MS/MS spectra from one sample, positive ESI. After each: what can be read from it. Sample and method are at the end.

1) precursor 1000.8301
1000.834:100.0 <C65H110NO6+ (precursor)>;653.550:12.0 <C43H73O4+>;994.878:10.5;679.566:4.5 <C45H75O4+>;983.807:4.0 <C65H107O6+ (loss of NH3)>;625.518:3.7 <C41H69O4+>;958.880:3.0;651.533:2.9 <C43H71O4+>;958.785:2.5 <C62H104NO6+ (loss of C3H6)>;701.551:2.0 <C47H73O4+>;603.533:1.5 <C39H71O4+>;959.379:1.2;655.565:1.2 <C43H75O4+>;102.128:1.0;727.564:0.9 <C49H75O4+>;313.253:0.9 <C22H33O+>;950.809:0.8;339.287:0.8;677.552:0.7 <C45H73O4+>
Annotation: The ion is C65H110NO6+. Likely class: Glycerolipids. Estimated probability 0.94. Elutes at 10.5 min.

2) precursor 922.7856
922.781:100.0 <C59H104NO6+ (precursor)>;601.516:92.9 <C39H69O4+>;623.502:45.8 <C41H67O4+>;905.757:45.6 <C59H101O6+ (loss of NH3)>;625.518:39.6 <C41H69O4+>;287.237:12.4 <C20H31O+>;339.289:10.6 <C21H39O3+>;575.502:10.5 <C37H67O4+>;337.274:9.4 <C21H37O3+>;269.226:8.0 <C20H29+>;599.503:7.9 <C39H67O4+>;203.179:6.0 <C15H23+>;603.530:5.5;919.827:4.8;887.748:4.7 <C59H99O5+ (loss of H2O + NH3)>
Annotation: triacylglycerol; TG 56:7; C59H100O6; [M+NH4]+. Elutes at 10.2 min.

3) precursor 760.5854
760.581:100.0 <C42H83NO8P+ (precursor)>;369.350:38.2 <C27H45+>;184.073:25.8 <C5H15NO4P+>;642.615:5.4
Annotation: phosphatidylcholine; PC 34:1; C42H82NO8P; [M+H]+. Elutes at 11.0 min.

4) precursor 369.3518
369.352:100.0 <C27H45+ (precursor)>;161.133:19.1 <C12H17+>;147.117:17.6 <C11H15+>;135.117:11.0 <C10H15+>;175.148:8.5 <C13H19+>;149.132:7.0 <C11H17+>;95.086:6.5 <C7H11+>;215.179:6.4 <C16H23+>;81.071:5.9;109.102:5.8 <C8H13+>;243.211:5.7 <C18H27+>;133.101:5.6 <C10H13+>;259.242:5.1 <C19H31+>;119.086:4.8 <C9H11+>;257.226:4.6 <C19H29+>;189.164:4.5 <C14H21+>;121.101:4.4 <C9H13+>;287.274:4.1 <C21H35+ (loss of C6H10)>;201.164:3.9 <C15H21+>;203.179:3.9 <C15H23+>;233.227:3.4 <C17H29+>;123.117:3.4 <C9H15+>;107.086:3.2 <C8H11+>;163.148:3.2 <C12H19+>;105.070:3.1 <C8H9+>;229.195:3.0 <C17H25+>;273.257:2.9 <C20H33+ (loss of C7H12)>;93.070:2.9 <C7H9+>;217.195:2.6 <C16H25+>;83.087:2.5;219.210:2.4 <C16H27+>;247.242:2.1 <C18H31+>;159.117:2.1 <C12H15+>;69.071:2.0;67.056:1.9;205.195:1.9 <C15H25+>
Annotation: The ion is C27H45+. Likely class: Steroids and steroid derivatives. Estimated probability 1.00. Elutes at 11.0 min.

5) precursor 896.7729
599.500:100.0 <C39H67O4+>;879.739:86.3 <C57H99O6+ (loss of NH3)>;896.765:76.5 <C57H102NO6+ (precursor)>;601.511:15.1;597.487:12.9 <C39H65O4+>;861.732:9.0 <C57H97O5+ (loss of H2O + NH3)>;600.530:8.5;263.237:8.3 <C18H31O+>;601.100:7.6;337.274:7.1 <C21H37O3+>;601.291:6.0;893.895:5.9;600.898:3.1;600.936:3.1;617.514:3.1
Annotation: [M+NH4]+ of TG 54:6, C57H98O6 (rule-based lipid annotation). Elutes at 10.1 min.

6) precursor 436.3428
436.342:100.0 <C26H46NO4+ (precursor)>;149.023:84.2 <C8H5O3+>;391.284:72.3 <C24H39O4+ (loss of C2H7N)>;167.033:15.9 <C8H7O4+>;279.160:13.2 <C16H23O4+>;419.314:6.3 <C26H43O4+ (loss of NH3)>;88.112:3.8;71.086:3.7 <C5H11+>;261.151:3.1
Annotation: C26H46NO4+; most likely C26H42O4 as [M+NH4]+. No structure assigned. Likely class: Benzene and substituted derivatives. Estimated probability 0.94. Elutes at 11.8 min.

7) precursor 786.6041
786.601:100.0 <C44H85NO8P+ (precursor)>;760.583:78.3 <C42H83NO8P+ (loss of C2H2)>;184.073:43.3 <C5H15NO4P+>;369.350:14.0 <C27H45+>;666.621:3.2;616.173:3.0
Annotation: Fragments are those of a phosphatidylcholine. Mass fits PC 36:2, C44H84NO8P, as [M+H]+. Elutes at 11.3 min.

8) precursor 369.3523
369.352:100.0 <C27H45+ (precursor)>;161.132:14.9 <C12H17+>;147.117:14.6 <C11H15+>;135.117:8.5 <C10H15+>;175.148:6.5 <C13H19+>;149.132:5.4 <C11H17+>;243.210:5.0 <C18H27+>;215.179:4.9 <C16H23+>;133.101:4.4 <C10H13+>;259.242:4.0 <C19H31+>;119.085:3.7 <C9H11+>;257.226:3.6 <C19H29+>;95.086:3.5 <C7H11+>;189.163:3.5 <C14H21+>;287.274:3.5 <C21H35+ (loss of C6H10)>;109.102:3.2 <C8H13+>;203.179:3.2 <C15H23+>;233.226:3.2 <C17H29+>;81.071:3.2;201.163:3.2 <C15H21+>;121.101:2.9 <C9H13+>;273.257:2.7 <C20H33+ (loss of C7H12)>;229.195:2.6 <C17H25+>;123.116:2.4 <C9H15+>;159.116:2.4 <C12H15+>;163.147:2.4 <C12H19+>;219.210:2.2 <C16H27+>;217.195:2.0 <C16H25+>;247.242:1.8 <C18H31+>;145.100:1.8 <C11H13+>;187.147:1.6 <C14H19+>;105.070:1.6 <C8H9+>;107.086:1.6 <C8H11+>;205.195:1.5 <C15H25+>;93.070:1.3 <C7H9+>;179.179:1.3 <C13H23+>
Annotation: The ion is C27H45+. Likely class: Steroids and steroid derivatives. May be an in-source fragment. Estimated probability 1.00. Elutes at 10.6 min.

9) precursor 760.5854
760.586:100.0 <C42H83NO8P+ (precursor)>;369.351:58.3 <C27H45+>;184.072:29.4 <C5H15NO4P+>;666.616:11.2;616.179:8.2;656.633:4.0;478.386:2.4;287.272:2.0;185.078:1.8
Annotation: Lipid: PC 34:1 (C42H82NO8P, [M+H]+). Co-elutes with scan 7, which gives this ion as a fragment: possibly formed in the source. Elutes at 11.3 min.

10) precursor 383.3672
383.366:100.0 <C28H47+ (precursor)>;147.117:12.1 <C11H15+>;161.131:11.5;135.115:7.9;243.211:6.4 <C18H27+>;175.148:4.9 <C13H19+>;203.181:4.8 <C15H23+>;215.180:4.2 <C16H23+>;149.132:3.7 <C11H17+>;189.163:3.6 <C14H21+>;301.289:3.4 <C22H37+ (loss of C6H10)>;187.148:3.4 <C14H19+>;163.149:3.3 <C12H19+>;229.194:3.2 <C17H25+>;157.102:3.2;119.085:2.9 <C9H11+>;273.259:2.8;81.070:2.8 <C6H9+>;123.117:2.7 <C9H15+>;133.107:2.5;145.099:2.4;287.269:2.3;261.257:2.1 <C19H33+>;201.164:2.0 <C15H21+>;219.214:2.0;109.103:1.9;121.101:1.8 <C9H13+>;257.224:1.8;247.239:1.7;137.133:1.7 <C10H17+>;83.085:1.6 <C6H11+>;131.082:1.5;107.093:1.3;217.196:1.3 <C16H25+>;125.130:1.2;179.178:1.2
Annotation: The ion is C28H47+. Likely class: Steroids and steroid derivatives. Estimated probability 1.00. Elutes at 10.8 min.
Candidates, with the chance of each: 30% Campesterol, CC(C)C(C)CCC(C)C1CCC2C3CC=C4CC(O)CCC4(C)C3CCC12C as [M+H-H2O]+; 4% 6alpha-hydroxycampestanol, CC(C)C(C)CCC(C)C1CCC2C3CC(O)C4CC(O)CCC4(C)C3CCC12C as [M+H-2H2O]+; 66% none of these

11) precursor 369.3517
369.352:100.0 <C27H45+ (precursor)>;161.132:19.5 <C12H17+>;147.117:18.1 <C11H15+>;135.117:10.3 <C10H15+>;175.148:8.7 <C13H19+>;149.132:6.7 <C11H17+>;243.211:6.7 <C18H27+>;215.180:6.4 <C16H23+>;259.242:5.5 <C19H31+>;133.101:5.5 <C10H13+>;257.226:4.7 <C19H29+>;189.163:4.6 <C14H21+>;287.273:4.6 <C21H35+ (loss of C6H10)>;119.085:4.4 <C9H11+>;203.179:4.3 <C15H23+>;233.226:4.0 <C17H29+>;201.163:3.6 <C15H21+>;121.101:3.5 <C9H13+>;273.258:3.5 <C20H33+ (loss of C7H12)>;229.195:3.4 <C17H25+>;95.086:3.3 <C7H11+>;109.102:3.2 <C8H13+>;163.148:3.2 <C12H19+>;81.071:3.0;123.116:2.9 <C9H15+>;219.211:2.8 <C16H27+>;217.195:2.8 <C16H25+>;247.242:2.5 <C18H31+>;159.116:2.3 <C12H15+>;205.195:2.1 <C15H25+>;145.101:2.0 <C11H13+>;187.148:1.8 <C14H19+>;313.288:1.7 <C23H37+ (loss of C4H8)>;105.070:1.6 <C8H9+>;193.195:1.6 <C14H25+>;107.086:1.6 <C8H11+>
Annotation: The ion is C27H45+. Likely class: Steroids and steroid derivatives. Estimated probability 1.00. Elutes at 10.8 min.

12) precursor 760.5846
760.583:100.0 <C42H83NO8P+ (precursor)>;184.072:25.0 <C5H15NO4P+>;579.534:17.6 <C37H71O4+>;429.373:3.7;694.540:2.6 <C37H77NO8P+ (loss of C5H6)>;185.076:0.9
Annotation: Lipid: PC 34:1 (C42H82NO8P, [M+H]+). Elutes at 11.5 min.

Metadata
Source: Mus musculus
Time: 10 months
Treatment: maternal Mediterranean high-fat diet, no BPA
Material: plasma
Study: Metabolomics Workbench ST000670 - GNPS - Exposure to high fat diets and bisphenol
